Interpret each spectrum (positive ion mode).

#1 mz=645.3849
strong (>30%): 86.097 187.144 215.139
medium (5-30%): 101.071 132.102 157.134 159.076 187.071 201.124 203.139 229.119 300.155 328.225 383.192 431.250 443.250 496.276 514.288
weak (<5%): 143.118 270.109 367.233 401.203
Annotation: Ion C29H53N6O10+, likely [M+H]+ of C29H52N6O10; structure open. Class: Carboxylic acids and derivatives. (p = 0.95). Eluted at 182 s.
Peak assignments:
  514.288 C23H40N5O8+
  496.276 C23H38N5O7+
  443.250 C20H35N4O7+
  431.250 C19H35N4O7+
  300.155 C13H22N3O5+
  270.109 C11H16N3O5+
  229.119 C10H17N2O4+
  215.139 C10H19N2O3+
  203.139 C9H19N2O3+
  201.124 C9H17N2O3+
  187.144 C9H19N2O2+
  187.071 C7H11N2O4+
  159.076 C6H11N2O3+
  157.134 C8H17N2O+
  143.118 C7H15N2O+
  132.102 C6H14NO2+
  101.071 C4H9N2O+
  86.097 C5H12N+

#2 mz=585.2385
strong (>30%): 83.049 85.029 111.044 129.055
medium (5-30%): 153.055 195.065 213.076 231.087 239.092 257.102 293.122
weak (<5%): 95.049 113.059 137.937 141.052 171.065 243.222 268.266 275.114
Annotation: Ion formula probably C24H41O16+. (p = 0.76). Eluted at 243 s.
Peak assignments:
  293.122 C12H21O8+
  275.114 C12H19O7+
  257.102 C12H17O6+
  239.092 C12H15O5+
  231.087 C10H15O6+
  213.076 C10H13O5+
  195.065 C10H11O4+
  171.065 C8H11O4+
  153.055 C8H9O3+
  129.055 C6H9O3+
  113.059 C6H9O2+
  111.044 C6H7O2+
  85.029 C4H5O2+
  83.049 C5H7O+

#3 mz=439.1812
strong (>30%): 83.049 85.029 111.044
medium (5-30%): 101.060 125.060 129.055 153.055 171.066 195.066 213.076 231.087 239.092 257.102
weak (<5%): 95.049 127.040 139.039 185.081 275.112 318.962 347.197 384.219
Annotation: Ion formula probably C18H31O12+. (p = 0.75). Eluted at 243 s.
Peak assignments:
  275.112 C12H19O7+
  257.102 C12H17O6+
  239.092 C12H15O5+
  231.087 C10H15O6+
  213.076 C10H13O5+
  195.066 C10H11O4+
  171.066 C8H11O4+
  153.055 C8H9O3+
  129.055 C6H9O3+
  125.060 C7H9O2+
  111.044 C6H7O2+
  101.060 C5H9O2+
  95.049 C6H7O+
  85.029 C4H5O2+
  83.049 C5H7O+

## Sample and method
Sample origin: Bacillus subtilis
MS platform: Q Exactive
Data set: Bacillus-Fungus interaction IV
Keywords: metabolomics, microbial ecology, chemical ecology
